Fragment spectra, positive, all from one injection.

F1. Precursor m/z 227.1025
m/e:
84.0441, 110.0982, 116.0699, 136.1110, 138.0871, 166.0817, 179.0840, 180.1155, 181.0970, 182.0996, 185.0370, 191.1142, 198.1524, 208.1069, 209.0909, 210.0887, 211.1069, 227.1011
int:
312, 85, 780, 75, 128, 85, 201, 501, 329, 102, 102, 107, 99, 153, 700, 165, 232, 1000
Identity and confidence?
Likely formula C10H14N2O4 ([M+H]+, ion C10H15N2O4+). Eluted at 2.0 min.
Peaks: 84.0441: C4H6NO+ | 116.0699: C5H10NO2+ | 136.1110: C9H14N+ loss of CHNO4 | 181.0970: C9H13N2O2+ loss of CH2O2 | 209.0909: C10H13N2O3+ loss of H2O | 227.1011: C10H15N2O4+ (precursor)
Ranked candidates for C10H14N2O4 [M+H]+: 0.32 PyroGlu-Pro, O=C1CCC(C(=O)N2CCCC2C(=O)O)N1 | 0.68 none of these

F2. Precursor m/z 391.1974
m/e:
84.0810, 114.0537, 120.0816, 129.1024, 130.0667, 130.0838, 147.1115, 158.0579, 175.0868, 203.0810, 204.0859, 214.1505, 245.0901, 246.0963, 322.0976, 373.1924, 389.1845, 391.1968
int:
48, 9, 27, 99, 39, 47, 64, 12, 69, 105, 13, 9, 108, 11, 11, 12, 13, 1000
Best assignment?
Likely formula C19H26N4O5 ([M+H]+, ion C19H27N4O5+). Eluted at 2.3 min.
Peaks: 84.0810: C5H10N+ | 114.0537: C5H8NO2+ | 129.1024: C6H13N2O+ | 147.1115: C6H15N2O2+ | 158.0579: C8H6N4+• | 175.0868: C10H11N2O+ | 203.0810: C11H11N2O2+ | 245.0901: C13H13N2O3+ | 391.1968: C19H27N4O5+ (precursor)
Ranked candidates for C19H26N4O5 [M+H]+: 0.19 NCCCCC(NC(=O)CC1NC(=O)C(Cc2ccccc2)NC1=O)C(=O)O (in silico) | 0.81 none of these

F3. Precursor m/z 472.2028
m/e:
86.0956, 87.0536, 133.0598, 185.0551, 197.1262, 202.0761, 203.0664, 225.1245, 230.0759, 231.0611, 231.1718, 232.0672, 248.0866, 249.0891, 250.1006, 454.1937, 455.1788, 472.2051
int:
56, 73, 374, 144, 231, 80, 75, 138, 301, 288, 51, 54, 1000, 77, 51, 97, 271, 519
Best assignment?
Likely formula C19H29N5O9 ([M+H]+, ion C19H30N5O9+). Eluted at 2.3 min.
Peaks: 86.0956: C5H12N+ | 133.0598: C4H9N2O3+ | 185.0551: C7H9N2O4+ | 197.1262: C8H15N5O+• | 203.0664: C7H11N2O5+ | 225.1245: C14H15N3+• | 230.0759: C8H12N3O5+ | 231.0611: C8H11N2O6+ | 248.0866: C8H14N3O6+ | 454.1937: C19H28N5O8+ loss of H2O | 472.2051: C19H30N5O9+ (precursor)

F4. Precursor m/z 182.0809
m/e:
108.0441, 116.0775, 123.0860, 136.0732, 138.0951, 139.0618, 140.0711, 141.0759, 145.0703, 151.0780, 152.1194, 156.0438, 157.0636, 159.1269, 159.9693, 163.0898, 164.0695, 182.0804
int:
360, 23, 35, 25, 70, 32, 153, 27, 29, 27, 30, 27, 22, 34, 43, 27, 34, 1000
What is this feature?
Likely formula C9H11NO3 ([M+H]+, ion C9H12NO3+). Eluted at 2.3 min.
Peaks: 108.0441: C6H6NO+ loss of C3H6O2 | 140.0711: C7H10NO2+ loss of C2H2O | 164.0695: C9H10NO2+ loss of H2O | 182.0804: C9H12NO3+ (precursor)
Ranked candidates for C9H11NO3 [M+H]+: 0.06 N-(4-hydroxy-3-methoxyphenyl)acetamide, COc1cc(NC(C)=O)ccc1O | 0.05 N-(3-hydroxy-4-methoxyphenyl)acetamide, COc1ccc(NC(C)=O)cc1O | 0.89 none of these

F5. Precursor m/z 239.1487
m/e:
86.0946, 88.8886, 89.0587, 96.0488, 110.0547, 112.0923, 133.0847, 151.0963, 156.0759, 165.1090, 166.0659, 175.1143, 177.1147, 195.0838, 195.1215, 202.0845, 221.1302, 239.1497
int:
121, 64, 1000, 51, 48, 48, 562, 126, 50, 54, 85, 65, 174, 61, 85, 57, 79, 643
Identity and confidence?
Unknown. Eluted at 2.4 min.

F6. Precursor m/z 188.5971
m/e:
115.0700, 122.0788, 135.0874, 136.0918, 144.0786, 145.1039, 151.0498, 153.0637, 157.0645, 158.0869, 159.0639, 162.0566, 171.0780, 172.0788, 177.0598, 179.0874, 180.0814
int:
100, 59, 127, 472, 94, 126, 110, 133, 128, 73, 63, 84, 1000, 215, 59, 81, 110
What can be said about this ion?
Not annotated. Eluted at 2.4 min.

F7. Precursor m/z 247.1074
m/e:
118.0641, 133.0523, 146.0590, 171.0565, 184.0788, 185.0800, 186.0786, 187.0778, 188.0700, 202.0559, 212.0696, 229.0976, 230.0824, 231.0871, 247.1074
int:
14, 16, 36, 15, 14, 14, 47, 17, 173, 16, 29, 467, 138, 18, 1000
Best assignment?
Likely formula C13H14N2O3 ([M+H]+, ion C13H15N2O3+). Eluted at 2.4 min.
Peaks: 146.0590: C9H8NO+ | 186.0786: C11H10N2O+• | 188.0700: C11H10NO2+ loss of C2H5NO | 212.0696: C13H10NO2+ loss of H2O + NH3 | 229.0976: C13H13N2O2+ loss of H2O | 247.1074: C13H15N2O3+ (precursor)

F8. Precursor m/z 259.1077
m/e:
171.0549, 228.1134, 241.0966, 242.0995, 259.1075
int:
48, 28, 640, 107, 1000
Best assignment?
Likely formula C14H14N2O3 ([M+H]+, ion C14H15N2O3+). Eluted at 2.4 min.
Peaks: 171.0549: C10H7N2O+ loss of C4H8O2 | 241.0966: C14H13N2O2+ loss of H2O | 259.1075: C14H15N2O3+ (precursor)
Ranked candidates for C14H14N2O3 [M+H]+: 0.09 CC1CCc2ccc(N)c3c(=O)c(C(=O)O)cn1c23 | 0.07 O=C(O)c1cccc2c(=O)n3c(nc12)CCCCC3 (in silico) | 0.04 CC1CCc2cc(N)cc3c(=O)c(C(=O)O)cn1c23 | 0.80 none of these

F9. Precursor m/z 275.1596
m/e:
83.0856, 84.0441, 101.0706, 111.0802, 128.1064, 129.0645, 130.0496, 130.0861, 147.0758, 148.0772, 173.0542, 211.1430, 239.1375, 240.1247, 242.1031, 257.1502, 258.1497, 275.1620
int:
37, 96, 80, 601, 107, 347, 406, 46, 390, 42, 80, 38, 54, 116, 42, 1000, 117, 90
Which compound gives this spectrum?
Likely formula C12H22N2O5 ([M+H]+, ion C12H23N2O5+). Likely class: Carboxylic acids and derivatives. Eluted at 2.4 min.
Peaks: 84.0441: C4H6NO+ | 101.0706: C4H9N2O+ | 111.0802: C7H11O+ | 128.1064: C7H14NO+ | 129.0645: C5H9N2O2+ | 130.0496: C5H8NO3+ | 130.0861: C6H12NO2+ | 147.0758: C5H11N2O3+ | 173.0542: C6H9N2O4+ | 239.1375: C12H19N2O3+ loss of 2 H2O | 257.1502: C12H21N2O4+ loss of H2O | 275.1620: C12H23N2O5+ (precursor)
Ranked candidates for C12H22N2O5 [M+H]+: 0.30 N(2)-(3-hydroxy-3-methylhexanoyl)-glutamine, CCCC(C)(O)CC(=O)NC(CCC(N)=O)C(=O)O | 0.03 5-amino-2-(3-hydroxyheptanoylamino)-5-oxopentanoic acid, CCCCC(O)CC(=O)NC(CCC(N)=O)C(=O)O (in silico) | 0.67 none of these

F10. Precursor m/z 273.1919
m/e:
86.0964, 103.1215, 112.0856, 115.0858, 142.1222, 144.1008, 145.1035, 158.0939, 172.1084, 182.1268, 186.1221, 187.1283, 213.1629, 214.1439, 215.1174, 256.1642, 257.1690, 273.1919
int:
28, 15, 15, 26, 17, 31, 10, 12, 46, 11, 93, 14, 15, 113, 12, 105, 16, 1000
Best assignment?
Best ion formula, uncertain: C12H25N4O3+. Likely class: Carboxylic acids and derivatives. Eluted at 2.6 min.
Peaks: 86.0964: C5H12N+ | 112.0856: C5H10N3+ | 115.0858: C5H11N2O+ | 142.1222: C8H16NO+ | 144.1008: C7H14NO2+ | 172.1084: C7H14N3O2+ | 186.1221: C8H16N3O2+ loss of C4H9NO | 214.1439: C11H20NO3+ loss of CH5N3 | 256.1642: C12H22N3O3+ loss of NH3 | 273.1919: C12H25N4O3+ (precursor)

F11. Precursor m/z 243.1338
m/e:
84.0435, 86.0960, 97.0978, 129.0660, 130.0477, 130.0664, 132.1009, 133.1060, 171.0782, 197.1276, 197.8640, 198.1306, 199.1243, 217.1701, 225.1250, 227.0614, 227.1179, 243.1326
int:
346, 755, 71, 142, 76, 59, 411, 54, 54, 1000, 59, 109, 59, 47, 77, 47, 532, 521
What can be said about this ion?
Likely formula C11H18N2O4 ([M+H]+, ion C11H19N2O4+). Likely class: Carboxylic acids and derivatives. Eluted at 2.6 min.
Peaks: 84.0435: C4H6NO+ | 86.0960: C5H12N+ | 129.0660: C5H9N2O2+ | 132.1009: C6H14NO2+ | 197.1276: C10H17N2O2+ loss of CH2O2 | 243.1326: C11H19N2O4+ (precursor)
Ranked candidates for C11H18N2O4 [M+H]+: 0.21 Pyroglutamylleucine, CC(C)CC(NC(=O)C1CCC(=O)N1)C(=O)O | 0.05 PyroglutamylIsoleucine, CCC(C)C(NC(=O)C1CCC(=O)N1)C(=O)O | 0.04 2-[(5-oxopyrrolidine-2-carbonyl)amino]hexanoic acid, CCCCC(NC(=O)C1CCC(=O)N1)C(=O)O | 0.70 none of these

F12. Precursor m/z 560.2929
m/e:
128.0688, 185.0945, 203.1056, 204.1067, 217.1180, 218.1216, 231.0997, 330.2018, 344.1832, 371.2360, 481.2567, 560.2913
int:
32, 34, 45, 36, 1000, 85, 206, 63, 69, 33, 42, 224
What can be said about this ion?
Likely formula C24H41N5O10 ([M+H]+, ion C24H42N5O10+). Likely class: Polypeptides. Eluted at 2.6 min.
Peaks: 203.1056: C13H15O2+ | 217.1180: C9H17N2O4+ | 330.2018: C15H28N3O5+ | 560.2913: C24H42N5O10+ (precursor)
Ranked candidates for C24H41N5O10 [M+H]+: 0.12 CCC(C)C(NC(=O)C(CCC(=O)O)NC(=O)C(N)C(C)O)C(=O)N1CCCC1C(=O)NC(C(=O)O)C(C)O (in silico) | 0.07 CC(C)CC(NC(=O)C(CCC(=O)O)NC(=O)C(N)C(C)O)C(=O)N1CCCC1C(=O)NC(C(=O)O)C(C)O (in silico) | 0.81 none of these

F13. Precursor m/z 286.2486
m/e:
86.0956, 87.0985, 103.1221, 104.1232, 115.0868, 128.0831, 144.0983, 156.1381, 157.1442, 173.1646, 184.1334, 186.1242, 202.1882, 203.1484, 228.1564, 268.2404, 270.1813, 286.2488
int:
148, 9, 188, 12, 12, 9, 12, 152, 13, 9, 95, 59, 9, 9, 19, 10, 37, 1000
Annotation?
Likely formula C15H31N3O2 ([M+H]+, ion C15H32N3O2+). Eluted at 2.9 min.
Peaks: 86.0956: C5H12N+ | 103.1221: C5H15N2+ | 115.0868: C5H11N2O+ | 156.1381: C9H18NO+ | 173.1646: C9H21N2O+ | 184.1334: C10H18NO2+ | 286.2488: C15H32N3O2+ (precursor)
Ranked candidates for C15H31N3O2 [M+H]+: 0.10 CCCC(=O)NC(C(=O)NCCCCCN)C(C)CC (in silico) | 0.90 none of these

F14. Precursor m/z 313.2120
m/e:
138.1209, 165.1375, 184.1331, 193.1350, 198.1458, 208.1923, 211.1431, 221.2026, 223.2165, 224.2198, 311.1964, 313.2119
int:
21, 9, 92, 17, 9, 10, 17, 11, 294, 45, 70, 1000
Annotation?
Best ion formula, uncertain: C16H29N2O4+. This ion alone may not settle the call. Eluted at 3.0 min.
Peaks: 184.1331: C10H18NO2+ | 211.1431: C11H19N2O2+ | 223.2165: C14H27N2+ loss of C2H2O4 | 313.2119: C16H29N2O4+ (precursor)

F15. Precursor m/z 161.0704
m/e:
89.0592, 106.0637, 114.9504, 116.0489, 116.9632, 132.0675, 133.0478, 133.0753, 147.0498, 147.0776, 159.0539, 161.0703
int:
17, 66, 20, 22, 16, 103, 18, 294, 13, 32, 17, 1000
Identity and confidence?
Likely formula C9H8N2O ([M+H]+, ion C9H9N2O+). Eluted at 3.1 min.
Peaks: 116.0489: C8H6N+ loss of CH3NO | 132.0675: C8H8N2+• | 133.0753: C8H9N2+ loss of CO | 161.0703: C9H9N2O+ (precursor)
Ranked candidates for C9H8N2O [M+H]+: 0.20 N-(1H-indol-3-yl)formamide, O=CNc1c[nH]c2ccccc12 | 0.04 4-(1,3-oxazol-5-yl)aniline, Nc1ccc(-c2cnco2)cc1 | 0.76 none of these

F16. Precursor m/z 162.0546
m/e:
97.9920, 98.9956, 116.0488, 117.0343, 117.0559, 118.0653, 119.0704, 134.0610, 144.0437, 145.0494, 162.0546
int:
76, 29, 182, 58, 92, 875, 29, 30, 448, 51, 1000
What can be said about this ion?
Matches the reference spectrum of Indole-3-carboxylic acid. Formula C9H7NO2, ion [M+H]+, structure c1ccc2[nH]cc(C(=O)O)c2c1. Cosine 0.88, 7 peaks. Eluted at 3.2 min.
Peaks: 116.0488: C8H6N+ loss of CH2O2 | 118.0653: C8H8N+ loss of CO2 | 144.0437: C9H6NO+ loss of H2O | 162.0546: C9H8NO2+ (precursor)

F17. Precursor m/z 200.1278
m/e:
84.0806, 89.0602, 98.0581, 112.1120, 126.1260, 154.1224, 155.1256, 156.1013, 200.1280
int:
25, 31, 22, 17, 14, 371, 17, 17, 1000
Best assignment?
Composition C10H18NO3+; not identified further. Eluted at 3.2 min.
Peaks: 84.0806: C5H10N+ | 89.0602: C4H9O2+ | 112.1120: C7H14N+ loss of C3H4O3 | 154.1224: C9H16NO+ loss of CH2O2 | 156.1013: C8H14NO2+ loss of C2H4O | 200.1280: C10H18NO3+ (precursor)

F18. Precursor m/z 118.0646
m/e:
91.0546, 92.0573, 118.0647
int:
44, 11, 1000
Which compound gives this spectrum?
Composition C8H8N+; not identified further. Eluted at 3.2 min.
Peaks: 91.0546: C7H7+ loss of HCN | 118.0647: C8H8N+ (precursor)

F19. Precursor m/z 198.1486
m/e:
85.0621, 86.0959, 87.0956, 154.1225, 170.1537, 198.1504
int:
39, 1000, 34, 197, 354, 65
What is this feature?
Composition C11H20NO2+; not identified further. Eluted at 3.4 min.
Peaks: 86.0959: C5H12N+ | 154.1225: C9H16NO+ loss of C2H4O | 170.1537: C10H20NO+ loss of CO | 198.1504: C11H20NO2+ (precursor)

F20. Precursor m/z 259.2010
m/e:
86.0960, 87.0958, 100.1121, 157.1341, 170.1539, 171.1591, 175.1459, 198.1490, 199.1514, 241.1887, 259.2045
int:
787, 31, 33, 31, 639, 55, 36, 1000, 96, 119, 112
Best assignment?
Likely formula C13H26N2O3 ([M+H]+, ion C13H27N2O3+). Eluted at 3.5 min.
Peaks: 86.0960: C5H12N+ | 170.1539: C10H20NO+ loss of C3H7NO2 | 198.1490: C11H20NO2+ loss of C2H7NO
Ranked candidates for C13H26N2O3 [M+H]+: 0.15 CC(C)CC(=O)NC(CC(C)C)C(=O)NCCO | 0.85 none of these

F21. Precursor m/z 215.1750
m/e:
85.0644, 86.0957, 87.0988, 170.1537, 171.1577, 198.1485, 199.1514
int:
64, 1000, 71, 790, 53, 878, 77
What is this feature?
Likely formula C11H22N2O2 ([M+H]+, ion C11H23N2O2+). Eluted at 3.5 min.
Peaks: 85.0644: C5H9O+ | 86.0957: C5H12N+ | 170.1537: C10H20NO+ loss of CH3NO | 198.1485: C11H20NO2+ loss of NH3

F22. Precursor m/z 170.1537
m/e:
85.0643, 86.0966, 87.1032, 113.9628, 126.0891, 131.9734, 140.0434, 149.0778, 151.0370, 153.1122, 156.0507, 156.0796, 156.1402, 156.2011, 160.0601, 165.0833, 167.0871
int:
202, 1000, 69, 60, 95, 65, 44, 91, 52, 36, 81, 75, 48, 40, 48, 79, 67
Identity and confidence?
Likely formula C10H19NO ([M+H]+, ion C10H20NO+). Eluted at 3.5 min.
Peaks: 85.0643: C5H9O+ loss of C5H11N | 86.0966: C5H12N+ loss of C5H8O

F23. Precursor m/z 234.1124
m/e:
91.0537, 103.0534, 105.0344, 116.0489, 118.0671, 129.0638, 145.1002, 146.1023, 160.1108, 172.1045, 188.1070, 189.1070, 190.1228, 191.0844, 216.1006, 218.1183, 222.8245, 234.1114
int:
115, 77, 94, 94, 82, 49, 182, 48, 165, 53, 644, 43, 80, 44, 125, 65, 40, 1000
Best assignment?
Composition C13H16NO3+; not identified further. Eluted at 3.7 min.
Peaks: 91.0537: C7H7+ | 103.0534: C8H7+ | 116.0489: C8H6N+ | 145.1002: C11H13+ loss of C2H3NO3 | 160.1108: C11H14N+ loss of C2H2O3 | 188.1070: C12H14NO+ loss of CH2O2 | 190.1228: C12H16NO+ loss of CO2 | 216.1006: C13H14NO2+ loss of H2O | 234.1114: C13H16NO3+ (precursor)

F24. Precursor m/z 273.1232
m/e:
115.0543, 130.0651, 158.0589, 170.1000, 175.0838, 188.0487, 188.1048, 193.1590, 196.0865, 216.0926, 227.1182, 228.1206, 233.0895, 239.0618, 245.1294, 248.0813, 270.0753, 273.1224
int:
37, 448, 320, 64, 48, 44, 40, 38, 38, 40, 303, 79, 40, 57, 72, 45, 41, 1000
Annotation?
Likely formula C15H16N2O3 ([M+H]+, ion C15H17N2O3+). Eluted at 3.7 min.
Peaks: 115.0543: C9H7+ | 130.0651: C9H8N+ | 158.0589: C10H8NO+ | 227.1182: C14H15N2O+ loss of CH2O2 | 273.1224: C15H17N2O3+ (precursor)

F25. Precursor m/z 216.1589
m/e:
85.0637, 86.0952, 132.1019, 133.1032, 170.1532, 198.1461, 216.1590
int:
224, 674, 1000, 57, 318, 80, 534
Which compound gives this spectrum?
Level 2: C11H21NO3 | [M+H]+ | CCCCC(=O)NC(CC(C)C)C(=O)O No standard was run, so an isomer is possible. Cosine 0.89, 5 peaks. Eluted at 3.8 min.
Peaks: 85.0637: C5H9O+ | 86.0952: C5H12N+ | 132.1019: C6H14NO2+ loss of C5H8O | 170.1532: C10H20NO+ loss of CH2O2 | 216.1590: C11H22NO3+ (precursor)

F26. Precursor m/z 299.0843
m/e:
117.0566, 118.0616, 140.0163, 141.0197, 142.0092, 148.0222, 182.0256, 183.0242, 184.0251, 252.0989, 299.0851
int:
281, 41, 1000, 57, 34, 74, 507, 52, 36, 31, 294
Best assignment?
Likely formula C16H14N2O2S ([M+H]+, ion C16H15N2O2S+). Eluted at 3.9 min.
Peaks: 117.0566: C8H7N+• | 140.0163: C6H6NOS+ | 182.0256: C8H8NO2S+ | 299.0851: C16H15N2O2S+ (precursor)
Ranked candidates for C16H14N2O2S [M+H]+: 0.17 CC(=O)Nc1ccc(O)c(Sc2c[nH]c3ccccc23)c1 (in silico) | 0.83 none of these

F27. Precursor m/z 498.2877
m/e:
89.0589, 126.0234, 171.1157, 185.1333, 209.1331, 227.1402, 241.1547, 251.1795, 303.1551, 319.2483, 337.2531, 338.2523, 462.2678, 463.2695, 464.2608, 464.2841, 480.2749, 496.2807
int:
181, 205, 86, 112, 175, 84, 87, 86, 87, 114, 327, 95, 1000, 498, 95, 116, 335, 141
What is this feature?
Composition C26H44NO6S+; not identified further. Eluted at 4.1 min.
Peaks: 171.1157: C13H15+ | 251.1795: C19H23+ | 319.2483: C17H35O5+ | 338.2523: C16H36NO6+ | 462.2678: C26H40NO4S+ loss of 2 H2O | 480.2749: C26H42NO5S+ loss of H2O

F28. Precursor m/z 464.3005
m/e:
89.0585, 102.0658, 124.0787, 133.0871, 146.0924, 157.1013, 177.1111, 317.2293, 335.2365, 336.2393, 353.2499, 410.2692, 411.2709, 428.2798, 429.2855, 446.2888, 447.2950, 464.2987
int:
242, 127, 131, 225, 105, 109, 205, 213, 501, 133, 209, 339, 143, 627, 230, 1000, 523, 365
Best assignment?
Composition C26H42NO6+; not identified further. Likely class: Steroids and steroid derivatives. Eluted at 4.1 min.
Peaks: 157.1013: C12H13+ | 335.2365: C24H31O+ | 410.2692: C26H36NO3+ loss of 3 H2O | 428.2798: C26H38NO4+ loss of 2 H2O | 446.2888: C26H40NO5+ loss of H2O | 447.2950: C26H41NO5+• | 464.2987: C26H42NO6+ (precursor)

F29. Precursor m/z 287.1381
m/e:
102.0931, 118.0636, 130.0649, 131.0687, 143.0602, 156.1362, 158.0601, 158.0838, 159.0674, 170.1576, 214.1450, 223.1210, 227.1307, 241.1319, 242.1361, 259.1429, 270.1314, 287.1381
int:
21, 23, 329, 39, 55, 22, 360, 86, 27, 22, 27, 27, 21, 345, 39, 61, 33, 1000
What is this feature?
Likely formula C16H18N2O3 ([M+H]+, ion C16H19N2O3+). Eluted at 4.2 min.
Peaks: 130.0649: C9H8N+ | 143.0602: C9H7N2+ | 158.0601: C10H8NO+ | 158.0838: C10H10N2+• | 223.1210: C15H15N2+ loss of CH2O2 + H2O | 241.1319: C15H17N2O+ loss of CH2O2 | 259.1429: C15H19N2O2+ loss of CO | 287.1381: C16H19N2O3+ (precursor)

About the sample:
Species: Homo sapiens
Instrument: maXis
Study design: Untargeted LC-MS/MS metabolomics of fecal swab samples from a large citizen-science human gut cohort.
Clinical group: unhealthy (not otherwise specified)
Material: feces
Extract: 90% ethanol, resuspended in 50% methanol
Title: AmericanGut3K dataset
MassIVE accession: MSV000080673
